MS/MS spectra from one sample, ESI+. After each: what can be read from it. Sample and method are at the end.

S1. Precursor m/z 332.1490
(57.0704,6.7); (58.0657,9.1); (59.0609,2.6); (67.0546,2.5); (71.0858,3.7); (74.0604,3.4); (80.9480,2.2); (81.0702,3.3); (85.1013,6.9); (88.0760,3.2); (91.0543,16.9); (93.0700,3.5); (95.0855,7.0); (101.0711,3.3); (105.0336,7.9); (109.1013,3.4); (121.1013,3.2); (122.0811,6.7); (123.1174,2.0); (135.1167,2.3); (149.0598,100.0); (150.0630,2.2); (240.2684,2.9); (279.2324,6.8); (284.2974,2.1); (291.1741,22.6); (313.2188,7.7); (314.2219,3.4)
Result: Likely formula C18H18O5 ([M+NH4]+, ion C18H22NO5+). (p = 0.91). Eluted at 4.1 min.
Annotated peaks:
m/z 57.0704 C4H9+
m/z 85.1013 C6H13+
m/z 91.0543 C7H7+
m/z 95.0855 C7H11+
m/z 105.0336 C7H5O+
m/z 149.0598 C9H9O2+
Chance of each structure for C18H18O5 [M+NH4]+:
Diethylene glycol dibenzoate, O=C(OCCOCCOC(=O)c1ccccc1)c1ccccc1 (0.30)
2-phenyl-2-[(2-phenyl-1,3-dioxolan-2-yl)oxy]-1,3-dioxolane, c1ccc(C2(OC3(c4ccccc4)OCCO3)OCCO2)cc1 (0.04)
none of these (0.66)

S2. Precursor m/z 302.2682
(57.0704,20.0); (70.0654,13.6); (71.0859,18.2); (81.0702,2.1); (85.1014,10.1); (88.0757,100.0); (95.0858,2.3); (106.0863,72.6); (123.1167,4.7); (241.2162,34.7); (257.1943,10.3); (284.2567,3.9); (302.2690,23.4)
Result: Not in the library, but it fragments like Lauryl diethanolamide (CCCCCCCCCCCC(=O)N(CCO)CCO) offset by +14.0157 = +CH2. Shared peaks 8, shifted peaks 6. Ion C17H36NO3+, neutral C17H35NO3. Most simply one more CH2 (methylated form or homolog), position undetermined. The formula is firmer than the structure. Eluted at 4.0 min.
Annotated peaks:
m/z 57.0704 C4H9+
m/z 70.0654 C4H8N+
m/z 71.0859 C5H11+
m/z 81.0702 C6H9+
m/z 85.1014 C6H13+
m/z 88.0757 C4H10NO+
m/z 95.0858 C7H11+
m/z 106.0863 C4H12NO2+
m/z 123.1167 C9H15+
m/z 241.2162 C15H29O2+
m/z 302.2690 C17H36NO3+ (precursor)

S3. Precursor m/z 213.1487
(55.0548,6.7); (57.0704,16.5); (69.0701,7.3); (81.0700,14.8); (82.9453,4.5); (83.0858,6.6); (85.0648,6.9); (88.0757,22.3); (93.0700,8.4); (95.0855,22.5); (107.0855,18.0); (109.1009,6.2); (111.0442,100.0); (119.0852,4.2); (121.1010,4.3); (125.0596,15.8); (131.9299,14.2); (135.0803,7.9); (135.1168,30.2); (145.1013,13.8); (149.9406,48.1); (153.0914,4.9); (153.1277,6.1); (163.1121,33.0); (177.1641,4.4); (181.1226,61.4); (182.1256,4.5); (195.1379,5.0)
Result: Likely formula C12H20O3 ([M+H]+, ion C12H21O3+). (p = 0.94). Eluted at 4.0 min.
Annotated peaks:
m/z 55.0548 C4H7+
m/z 57.0704 C4H9+
m/z 69.0701 C5H9+
m/z 81.0700 C6H9+
m/z 83.0858 C6H11+
m/z 85.0648 C5H9O+
m/z 93.0700 C7H9+
m/z 95.0855 C7H11+
m/z 107.0855 C8H11+
m/z 109.1009 C8H13+
m/z 111.0442 C6H7O2+
m/z 119.0852 C9H11+
m/z 121.1010 C9H13+
m/z 125.0596 C7H9O2+
m/z 135.0803 C9H11O+
m/z 135.1168 C10H15+
m/z 145.1013 C11H13+
m/z 153.0914 C9H13O2+
m/z 153.1277 C10H17O+
m/z 163.1121 C11H15O+
m/z 181.1226 C11H17O2+
m/z 195.1379 C12H19O2+
Chance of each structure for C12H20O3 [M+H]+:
3-hexylidene-4-methoxy-5-methyloxolan-2-one, CCCCCC=C1C(=O)OC(C)C1OC (0.06)
3-hexan-2-yl-4-(methoxymethyl)-2H-furan-5-one, CCCCC(C)C1=C(COC)C(=O)OC1 (0.04)
5-methoxy-3,4-dimethyl-5-pentylfuran-2-one, CCCCCC1(OC)OC(=O)C(C)=C1C (0.04)
none of these (0.86)

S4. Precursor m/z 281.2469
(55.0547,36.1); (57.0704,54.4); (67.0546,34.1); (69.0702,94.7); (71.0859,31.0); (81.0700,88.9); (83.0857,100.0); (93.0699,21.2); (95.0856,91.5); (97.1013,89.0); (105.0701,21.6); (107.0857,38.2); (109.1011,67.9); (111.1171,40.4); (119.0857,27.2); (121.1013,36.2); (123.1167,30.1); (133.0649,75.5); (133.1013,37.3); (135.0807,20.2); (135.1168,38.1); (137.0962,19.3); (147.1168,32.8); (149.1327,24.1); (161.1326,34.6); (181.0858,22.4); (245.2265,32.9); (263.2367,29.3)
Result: Ion formula C18H33O2+; adduct and structure open. Class: Fatty Acyls. (p = 1.00). Eluted at 4.0 min.
Annotated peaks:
m/z 55.0547 C4H7+
m/z 57.0704 C4H9+
m/z 67.0546 C5H7+
m/z 69.0702 C5H9+
m/z 71.0859 C5H11+
m/z 81.0700 C6H9+
m/z 83.0857 C6H11+
m/z 93.0699 C7H9+
m/z 95.0856 C7H11+
m/z 97.1013 C7H13+
m/z 105.0701 C8H9+
m/z 107.0857 C8H11+
m/z 109.1011 C8H13+
m/z 111.1171 C8H15+
m/z 119.0857 C9H11+
m/z 121.1013 C9H13+
m/z 123.1167 C9H15+
m/z 133.1013 C10H13+
m/z 135.0807 C9H11O+
m/z 135.1168 C10H15+
m/z 137.0962 C9H13O+
m/z 147.1168 C11H15+
m/z 149.1327 C11H17+
m/z 245.2265 C18H29+
m/z 263.2367 C18H31O+

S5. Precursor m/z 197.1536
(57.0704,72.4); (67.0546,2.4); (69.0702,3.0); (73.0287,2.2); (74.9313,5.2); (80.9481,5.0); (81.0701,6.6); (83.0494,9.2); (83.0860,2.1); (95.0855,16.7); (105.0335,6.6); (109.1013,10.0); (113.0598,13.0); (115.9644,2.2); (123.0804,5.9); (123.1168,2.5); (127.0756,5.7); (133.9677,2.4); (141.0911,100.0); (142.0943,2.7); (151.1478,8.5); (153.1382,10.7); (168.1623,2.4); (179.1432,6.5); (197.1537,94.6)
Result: Ion formula C12H21O2+; adduct and structure open. (p = 1.00). Eluted at 4.0 min.
Annotated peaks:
m/z 57.0704 C4H9+
m/z 81.0701 C6H9+
m/z 83.0494 C5H7O+
m/z 95.0855 C7H11+
m/z 109.1013 C8H13+
m/z 113.0598 C6H9O2+
m/z 123.0804 C8H11O+
m/z 127.0756 C7H11O2+
m/z 141.0911 C8H13O2+
m/z 151.1478 C11H19+
m/z 179.1432 C12H19O+
m/z 197.1537 C12H21O2+ (precursor)

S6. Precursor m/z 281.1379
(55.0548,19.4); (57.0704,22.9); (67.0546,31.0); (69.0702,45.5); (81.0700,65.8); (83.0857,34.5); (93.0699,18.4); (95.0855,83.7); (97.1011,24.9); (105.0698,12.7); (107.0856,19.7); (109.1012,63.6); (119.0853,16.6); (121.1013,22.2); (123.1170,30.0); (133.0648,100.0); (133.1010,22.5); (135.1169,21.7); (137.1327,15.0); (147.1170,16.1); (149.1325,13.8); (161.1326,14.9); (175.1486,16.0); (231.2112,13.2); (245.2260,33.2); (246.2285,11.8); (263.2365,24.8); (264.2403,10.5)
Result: Ion formula C15H21O5+; adduct and structure open. (p = 0.99). Eluted at 4.1 min.
Annotated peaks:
m/z 55.0548 C4H7+
m/z 57.0704 C4H9+
m/z 67.0546 C5H7+
m/z 69.0702 C5H9+
m/z 81.0700 C6H9+
m/z 83.0857 C6H11+
m/z 93.0699 C7H9+
m/z 95.0855 C7H11+
m/z 97.1011 C7H13+
m/z 105.0698 C8H9+
m/z 107.0856 C8H11+
m/z 109.1012 C8H13+
m/z 119.0853 C9H11+
m/z 121.1013 C9H13+
m/z 123.1170 C9H15+
m/z 133.0648 C9H9O+
m/z 133.1010 C10H13+
m/z 135.1169 C10H15+
m/z 137.1327 C10H17+
m/z 147.1170 C11H15+
m/z 149.1325 C11H17+
m/z 161.1326 C12H17+
m/z 175.1486 C13H19+

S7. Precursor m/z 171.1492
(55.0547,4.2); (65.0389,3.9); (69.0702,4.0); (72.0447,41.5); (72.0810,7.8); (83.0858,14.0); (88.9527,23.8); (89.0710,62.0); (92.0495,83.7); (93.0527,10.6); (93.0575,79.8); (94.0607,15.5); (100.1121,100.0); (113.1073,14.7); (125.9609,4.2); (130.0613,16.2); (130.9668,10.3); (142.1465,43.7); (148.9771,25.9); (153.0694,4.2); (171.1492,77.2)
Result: Likely formula C9H18N2O ([M+H]+, ion C9H19N2O+). (p = 0.94). Eluted at 4.0 min.
Annotated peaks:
m/z 55.0547 C4H7+
m/z 69.0702 C5H9+
m/z 72.0447 C3H6NO+
m/z 72.0810 C4H10N+
m/z 83.0858 C6H11+
m/z 89.0710 C3H9N2O+
m/z 92.0495 C6H6N+
m/z 93.0575 C6H7N+•
m/z 100.1121 C6H14N+
m/z 113.1073 C6H13N2+
m/z 171.1492 C9H19N2O+ (precursor)

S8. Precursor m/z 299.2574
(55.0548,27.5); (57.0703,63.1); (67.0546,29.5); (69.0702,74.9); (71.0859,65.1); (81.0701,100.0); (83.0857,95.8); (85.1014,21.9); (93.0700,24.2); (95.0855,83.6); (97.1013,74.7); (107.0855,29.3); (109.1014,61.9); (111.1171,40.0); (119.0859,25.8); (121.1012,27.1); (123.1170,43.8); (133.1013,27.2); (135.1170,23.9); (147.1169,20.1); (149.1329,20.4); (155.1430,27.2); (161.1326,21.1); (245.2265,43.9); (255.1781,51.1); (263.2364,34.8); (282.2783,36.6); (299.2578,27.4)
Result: Ion formula C18H35O3+; adduct and structure open. (p = 1.00). Eluted at 4.0 min.
Annotated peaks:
m/z 55.0548 C4H7+
m/z 57.0703 C4H9+
m/z 67.0546 C5H7+
m/z 69.0702 C5H9+
m/z 71.0859 C5H11+
m/z 81.0701 C6H9+
m/z 83.0857 C6H11+
m/z 85.1014 C6H13+
m/z 93.0700 C7H9+
m/z 95.0855 C7H11+
m/z 97.1013 C7H13+
m/z 107.0855 C8H11+
m/z 109.1014 C8H13+
m/z 111.1171 C8H15+
m/z 119.0859 C9H11+
m/z 121.1012 C9H13+
m/z 123.1170 C9H15+
m/z 133.1013 C10H13+
m/z 135.1170 C10H15+
m/z 147.1169 C11H15+
m/z 149.1329 C11H17+
m/z 155.1430 C10H19O+
m/z 161.1326 C12H17+
m/z 245.2265 C18H29+
m/z 263.2364 C18H31O+
m/z 299.2578 C18H35O3+ (precursor)

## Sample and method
Source given for the study: environmental samples
MS platform: Q Exactive
Preparation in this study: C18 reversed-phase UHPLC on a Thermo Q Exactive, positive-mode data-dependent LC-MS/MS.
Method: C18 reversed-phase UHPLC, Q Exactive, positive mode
Title: EMP 500 Metabolomics
Tags: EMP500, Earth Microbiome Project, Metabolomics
